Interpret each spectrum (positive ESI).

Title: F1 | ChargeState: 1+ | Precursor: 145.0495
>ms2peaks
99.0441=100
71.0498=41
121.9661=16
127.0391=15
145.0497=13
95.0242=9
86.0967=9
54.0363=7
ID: Composition C6H9O4+; not identified further. Retention 0.6 min. Collision energy 30.
Fragment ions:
  145.0497 = C6H9O4+ precursor
  127.0391 = C6H7O3+ (H2O lost)
  99.0441 = C5H7O2+ (CH2O2 lost)
  71.0498 = C4H7O+ (C2H2O3 lost)

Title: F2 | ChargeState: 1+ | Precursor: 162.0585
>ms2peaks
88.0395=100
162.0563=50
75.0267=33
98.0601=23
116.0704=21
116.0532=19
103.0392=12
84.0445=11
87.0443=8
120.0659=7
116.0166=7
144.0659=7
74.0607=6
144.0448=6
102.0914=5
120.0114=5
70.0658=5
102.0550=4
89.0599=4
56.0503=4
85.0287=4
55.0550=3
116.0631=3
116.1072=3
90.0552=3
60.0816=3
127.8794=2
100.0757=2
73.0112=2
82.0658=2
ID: Composition C6H12NO2S+; not identified further. Likely class: Carboxylic acids and derivatives. Retention 1.0 min. Collision energy 30.
Structure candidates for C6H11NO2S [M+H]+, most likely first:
  S-allyl-L-cysteine, C=CCSCC(N)C(=O)O, p=30%
  5-methylthiomorpholine-3-carboxylic acid, CC1CSCC(C(=O)O)N1, p=9%
  CC1(C)NC(C(=O)O)CS1, p=5%
  6-methylthiomorpholine-3-carboxylic acid, CC1CNC(C(=O)O)CS1, p=3%
  something else, p=53%
Fragment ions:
  120.0114 = C3H6NO2S+ (C3H6 lost)
  116.0704 = C5H10NO2+ (CH2S lost)
  116.0532 = C5H10NS+ (CH2O2 lost)
  116.0166 = C4H6NOS+ (C2H6O lost)
  102.0914 = C5H12NO+ (COS lost)
  102.0550 = C4H8NO2+ (C2H4S lost)
  98.0601 = C5H8NO+ (CH4OS lost)
  88.0395 = C3H6NO2+ (C3H6S lost)
  87.0443 = C4H7O2+ (C2H5NS lost)
  84.0445 = C4H6NO+ (C2H6OS lost)
  75.0267 = C3H7S+ (C3H5NO2 lost)
  74.0607 = C3H8NO+ (C3H4OS lost)
  70.0658 = C4H8N+ (C2H4O2S lost)

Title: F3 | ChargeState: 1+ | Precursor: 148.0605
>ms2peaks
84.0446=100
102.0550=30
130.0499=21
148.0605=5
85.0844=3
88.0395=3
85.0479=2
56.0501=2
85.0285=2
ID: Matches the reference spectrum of glutamic acid. Formula C5H9NO4, ion [M+H]+, structure NC(CCC(=O)O)C(=O)O. Retention 1.0 min. Collision energy 30.
Fragment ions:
  148.0605 = C5H10NO4+ precursor
  130.0499 = C5H8NO3+ (H2O lost)
  102.0550 = C4H8NO2+ (CH2O2 lost)
  85.0285 = C4H5O2+ (CH5NO2 lost)
  84.0446 = C4H6NO+ (CH2O2 + H2O lost)
  56.0501 = C3H6N+ (C2H4O4 lost)

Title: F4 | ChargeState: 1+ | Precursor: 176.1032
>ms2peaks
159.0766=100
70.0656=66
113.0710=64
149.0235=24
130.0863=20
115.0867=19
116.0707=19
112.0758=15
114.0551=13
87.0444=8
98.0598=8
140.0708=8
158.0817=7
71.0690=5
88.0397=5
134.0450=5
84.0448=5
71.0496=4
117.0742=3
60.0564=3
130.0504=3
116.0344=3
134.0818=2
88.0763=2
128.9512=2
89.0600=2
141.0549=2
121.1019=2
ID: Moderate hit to Citrulline, NC(=O)NCCCC(N)C(=O)O; C6H13N3O3 as [M+H]+. The formula is firmer than the structure. Retention 1.0 min. Collision energy 30.
Fragment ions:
  159.0766 = C6H11N2O3+ (NH3 lost)
  116.0707 = C5H10NO2+ (CH4N2O lost)
  115.0867 = C5H11N2O+ (CH3NO2 lost)
  114.0551 = C5H8NO2+ (CH6N2O lost)
  113.0710 = C5H9N2O+ (CH5NO2 lost)
  70.0656 = C4H8N+

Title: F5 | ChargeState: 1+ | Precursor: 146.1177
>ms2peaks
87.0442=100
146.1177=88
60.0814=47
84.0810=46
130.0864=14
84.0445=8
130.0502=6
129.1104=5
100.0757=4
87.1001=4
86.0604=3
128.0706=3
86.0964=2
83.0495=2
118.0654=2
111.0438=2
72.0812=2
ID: Composition C7H16NO2+; not identified further. Retention 1.1 min. Collision energy 30.
Fragment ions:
  146.1177 = C7H16NO2+ precursor
  130.0864 = C6H12NO2+ (CH4 lost)
  87.0442 = C4H7O2+ (C3H9N lost)
  84.0810 = C5H10N+ (C2H6O2 lost)
  84.0445 = C4H6NO+ (C3H10O lost)
  60.0814 = C3H10N+ (C4H6O2 lost)

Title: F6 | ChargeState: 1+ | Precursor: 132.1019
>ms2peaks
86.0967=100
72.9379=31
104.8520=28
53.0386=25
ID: Composition C6H14NO2+; not identified further. Likely class: Carboxylic acids and derivatives. Retention 1.1 min. Collision energy 30.
Structure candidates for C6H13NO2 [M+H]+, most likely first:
  N-Methylvaline, CNC(C(=O)O)C(C)C, p=38%
  Isoleucine, CCC(C)C(N)C(=O)O, p=5%
  Leucine, CC(C)CC(N)C(=O)O, p=4%
  something else, p=53%
Fragment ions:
  86.0967 = C5H12N+ (CH2O2 lost)
  53.0386 = C4H5+ (C2H9NO2 lost)

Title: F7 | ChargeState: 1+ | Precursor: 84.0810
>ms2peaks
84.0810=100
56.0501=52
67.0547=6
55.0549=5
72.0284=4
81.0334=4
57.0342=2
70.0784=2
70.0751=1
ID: Composition C5H10N+; not identified further. May be an in-source fragment. Retention 1.1 min. Collision energy 30.
Fragment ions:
  84.0810 = C5H10N+ precursor
  67.0547 = C5H7+ (NH3 lost)
  56.0501 = C3H6N+ (C2H4 lost)
  55.0549 = C4H7+ (CH3N lost)

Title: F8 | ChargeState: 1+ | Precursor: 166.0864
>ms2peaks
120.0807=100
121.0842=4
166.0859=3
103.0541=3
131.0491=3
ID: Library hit: Phenylalanine; C9H11NO2; [M+H]+; NC(Cc1ccccc1)C(=O)O. (Carboxylic acids and derivatives). Retention 1.2 min. Collision energy 30.
Fragment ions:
  166.0859 = C9H12NO2+ precursor
  131.0491 = C9H7O+ (H2O + NH3 lost)
  120.0807 = C8H10N+ (CH2O2 lost)
  103.0541 = C8H7+ (CH5NO2 lost)

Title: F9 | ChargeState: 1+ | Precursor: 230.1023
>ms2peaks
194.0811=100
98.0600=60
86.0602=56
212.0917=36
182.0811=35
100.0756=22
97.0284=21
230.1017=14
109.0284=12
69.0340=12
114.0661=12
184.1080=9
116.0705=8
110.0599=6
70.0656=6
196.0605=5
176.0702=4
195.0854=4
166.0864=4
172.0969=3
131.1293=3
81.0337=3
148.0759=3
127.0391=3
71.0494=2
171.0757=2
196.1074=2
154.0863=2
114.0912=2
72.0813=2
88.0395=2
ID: Composition C10H16NO5+; not identified further. Retention 1.3 min. Collision energy 30.
Fragment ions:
  230.1017 = C10H16NO5+ precursor
  212.0917 = C10H14NO4+ (H2O lost)
  196.0605 = C9H10NO4+ (CH6O lost)
  194.0811 = C10H12NO3+ (2 H2O lost)
  182.0811 = C9H12NO3+ (CH4O2 lost)
  116.0705 = C5H10NO2+
  110.0599 = C6H8NO+
  109.0284 = C6H5O2+
  100.0756 = C5H10NO+
  98.0600 = C5H8NO+
  97.0284 = C5H5O2+
  86.0602 = C4H8NO+
  70.0656 = C4H8N+
  69.0340 = C4H5O+

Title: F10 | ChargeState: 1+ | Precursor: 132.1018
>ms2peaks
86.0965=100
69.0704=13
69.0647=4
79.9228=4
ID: Composition C6H14NO2+; not identified further. Likely class: Carboxylic acids and derivatives. May be an in-source fragment. Retention 1.4 min. Collision energy 30.
Fragment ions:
  86.0965 = C5H12N+ (CH2O2 lost)
  69.0704 = C5H9+ (CH5NO2 lost)

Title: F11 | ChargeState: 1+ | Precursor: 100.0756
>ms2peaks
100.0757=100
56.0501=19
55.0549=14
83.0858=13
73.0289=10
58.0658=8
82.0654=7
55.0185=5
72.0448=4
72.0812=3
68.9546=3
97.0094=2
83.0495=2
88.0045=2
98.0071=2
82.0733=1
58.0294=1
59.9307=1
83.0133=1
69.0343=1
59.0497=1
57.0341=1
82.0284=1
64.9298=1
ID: Composition C5H10NO+; not identified further. Retention 1.4 min. Collision energy 30.
Structure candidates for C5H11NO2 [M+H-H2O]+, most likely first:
  5-aminopentanoate, NCCCCC(=O)O, p=12%
  something else, p=88%
Fragment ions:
  100.0757 = C5H10NO+ precursor
  83.0495 = C5H7O+ (NH3 lost)
  82.0654 = C5H8N+ (H2O lost)
  72.0812 = C4H10N+ (CO lost)
  72.0448 = C3H6NO+ (C2H4 lost)
  69.0343 = C4H5O+ (CH5N lost)
  59.0497 = C3H7O+ (C2H3N lost)
  58.0658 = C3H8N+ (C2H2O lost)
  58.0294 = C2H4NO+ (C3H6 lost)
  57.0341 = C3H5O+ (C2H5N lost)
  56.0501 = C3H6N+ (C2H4O lost)
  55.0549 = C4H7+ (CH3NO lost)
  55.0185 = C3H3O+ (C2H7N lost)

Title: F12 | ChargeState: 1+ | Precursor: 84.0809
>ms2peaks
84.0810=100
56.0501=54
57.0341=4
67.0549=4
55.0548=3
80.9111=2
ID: Composition C5H10N+; not identified further. May be an in-source fragment. Retention 1.4 min. Collision energy 30.
Fragment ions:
  84.0810 = C5H10N+ precursor
  67.0549 = C5H7+ (NH3 lost)
  56.0501 = C3H6N+ (C2H4 lost)
  55.0548 = C4H7+ (CH3N lost)

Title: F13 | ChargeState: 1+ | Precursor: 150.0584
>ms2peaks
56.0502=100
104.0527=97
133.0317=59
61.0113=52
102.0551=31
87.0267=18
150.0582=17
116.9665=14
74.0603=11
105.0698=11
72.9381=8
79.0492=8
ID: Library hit: Methionine; C5H11NO2S; [M+H]+; C(CC(N)C(=O)O)SC. Retention 1.5 min. Collision energy 30.
Fragment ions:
  150.0582 = C5H12NO2S+ precursor
  133.0317 = C5H9O2S+ (NH3 lost)
  104.0527 = C4H10NS+ (CH2O2 lost)
  102.0551 = C4H8NO2+ (CH4S lost)
  87.0267 = C4H7S+ (CH5NO2 lost)
  74.0603 = C3H8NO+ (C2H4OS lost)
  61.0113 = C2H5S+ (C3H7NO2 lost)
  56.0502 = C3H6N+ (C2H6O2S lost)

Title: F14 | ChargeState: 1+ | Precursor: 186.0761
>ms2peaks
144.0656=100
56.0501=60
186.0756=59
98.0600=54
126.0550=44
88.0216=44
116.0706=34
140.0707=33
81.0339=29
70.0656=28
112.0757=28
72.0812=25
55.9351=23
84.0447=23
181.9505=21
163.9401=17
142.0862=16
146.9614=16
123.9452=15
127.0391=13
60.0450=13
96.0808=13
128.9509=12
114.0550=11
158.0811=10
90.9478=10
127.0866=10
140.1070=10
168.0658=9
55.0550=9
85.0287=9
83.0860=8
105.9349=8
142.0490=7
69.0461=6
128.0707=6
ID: Composition C8H12NO4+; not identified further. Retention 1.5 min. Collision energy 30.
Fragment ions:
  186.0756 = C8H12NO4+ precursor
  168.0658 = C8H10NO3+ (H2O lost)
  158.0811 = C7H12NO3+ (CO lost)
  144.0656 = C6H10NO3+ (C2H2O lost)
  142.0862 = C7H12NO2+ (CO2 lost)
  142.0490 = C6H8NO3+ (C2H4O lost)
  140.0707 = C7H10NO2+ (CH2O2 lost)
  128.0707 = C6H10NO2+ (C2H2O2 lost)
  127.0391 = C6H7O3+ (C2H5NO lost)
  126.0550 = C6H8NO2+ (C2H4O2 lost)
  116.0706 = C5H10NO2+ (C3H2O2 lost)
  114.0550 = C5H8NO2+ (C3H4O2 lost)
  112.0757 = C6H10NO+ (C2H2O3 lost)
  98.0600 = C5H8NO+ (C3H4O3 lost)
  96.0808 = C6H10N+ (C2H2O4 lost)
  85.0287 = C4H5O2+
  84.0447 = C4H6NO+
  83.0860 = C6H11+
  81.0339 = C5H5O+
  72.0812 = C4H10N+
  70.0656 = C4H8N+
  60.0450 = C2H6NO+
  56.0501 = C3H6N+
  55.0550 = C4H7+

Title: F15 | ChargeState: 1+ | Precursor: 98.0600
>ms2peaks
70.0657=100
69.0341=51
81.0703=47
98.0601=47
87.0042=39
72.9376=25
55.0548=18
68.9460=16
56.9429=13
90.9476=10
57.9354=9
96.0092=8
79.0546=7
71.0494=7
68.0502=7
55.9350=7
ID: Composition C5H8NO+; not identified further. May be an in-source fragment. Retention 1.6 min. Collision energy 30.
Fragment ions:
  98.0601 = C5H8NO+ precursor
  71.0494 = C4H7O+ (HCN lost)
  70.0657 = C4H8N+ (CO lost)
  69.0341 = C4H5O+ (CH3N lost)
  68.0502 = C4H6N+ (CH2O lost)
  55.0548 = C4H7+ (HNCO lost)

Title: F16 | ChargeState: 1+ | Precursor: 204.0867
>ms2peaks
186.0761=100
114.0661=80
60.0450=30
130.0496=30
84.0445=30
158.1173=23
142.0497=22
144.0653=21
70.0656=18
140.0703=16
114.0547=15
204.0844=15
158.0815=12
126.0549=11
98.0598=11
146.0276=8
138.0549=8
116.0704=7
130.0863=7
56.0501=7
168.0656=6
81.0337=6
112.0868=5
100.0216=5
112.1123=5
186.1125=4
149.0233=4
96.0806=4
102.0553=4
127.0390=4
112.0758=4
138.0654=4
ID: Composition C8H14NO5+; not identified further. Retention 1.6 min. Collision energy 30.
Fragment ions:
  204.0844 = C8H14NO5+ precursor
  186.0761 = C8H12NO4+ (H2O lost)
  168.0656 = C8H10NO3+ (2 H2O lost)
  158.0815 = C7H12NO3+ (CH2O2 lost)
  144.0653 = C6H10NO3+ (C2H4O2 lost)
  142.0497 = C6H8NO3+ (C2H6O2 lost)
  140.0703 = C7H10NO2+ (CH2O2 + H2O lost)
  138.0549 = C7H8NO2+ (CH6O3 lost)
  130.0863 = C6H12NO2+ (C2H2O3 lost)
  130.0496 = C5H8NO3+ (C3H6O2 lost)
  126.0549 = C6H8NO2+ (C2H6O3 lost)
  114.0547 = C5H8NO2+ (C3H6O3 lost)
  98.0598 = C5H8NO+
  84.0445 = C4H6NO+
  81.0337 = C5H5O+
  70.0656 = C4H8N+
  60.0450 = C2H6NO+
  56.0501 = C3H6N+

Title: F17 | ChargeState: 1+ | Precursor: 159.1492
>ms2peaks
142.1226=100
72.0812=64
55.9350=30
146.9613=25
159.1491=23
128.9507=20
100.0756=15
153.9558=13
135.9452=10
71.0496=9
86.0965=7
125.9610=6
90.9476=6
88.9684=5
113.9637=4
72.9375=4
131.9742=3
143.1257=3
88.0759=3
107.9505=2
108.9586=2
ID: Ion C8H19N2O+, likely [M+H]+ of C8H18N2O; structure open. Retention 1.6 min. Collision energy 30.
Structure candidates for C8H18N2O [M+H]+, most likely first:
  putrescine-C4:0, CCCC(=O)NCCCCN, p=30%
  something else, p=70%
Fragment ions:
  159.1491 = C8H19N2O+ precursor
  142.1226 = C8H16NO+ (NH3 lost)
  100.0756 = C5H10NO+ (C3H9N lost)
  86.0965 = C5H12N+ (C3H7NO lost)
  72.0812 = C4H10N+ (C4H9NO lost)
  71.0496 = C4H7O+ (C4H12N2 lost)

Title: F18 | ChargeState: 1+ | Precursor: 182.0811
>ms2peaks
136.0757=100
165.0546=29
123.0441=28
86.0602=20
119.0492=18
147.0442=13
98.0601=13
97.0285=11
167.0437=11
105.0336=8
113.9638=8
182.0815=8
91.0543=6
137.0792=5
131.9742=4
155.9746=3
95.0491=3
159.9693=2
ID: C9H11NO3, [M+H]+: Tyrosine or an isomer (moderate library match). NC(Cc1ccc(O)cc1)C(=O)O. Retention 1.6 min. Collision energy 30.
Fragment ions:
  182.0815 = C9H12NO3+ precursor
  165.0546 = C9H9O3+ (NH3 lost)
  147.0442 = C9H7O2+ (H2O + NH3 lost)
  136.0757 = C8H10NO+ (CH2O2 lost)
  123.0441 = C7H7O2+ (C2H5NO lost)
  119.0492 = C8H7O+ (CH5NO2 lost)
  95.0491 = C6H7O+ (C3H5NO2 lost)
  91.0543 = C7H7+ (C2H5NO3 lost)

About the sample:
Mass spectrometer: Thermo Scientific Q Exactive Plus
Accession: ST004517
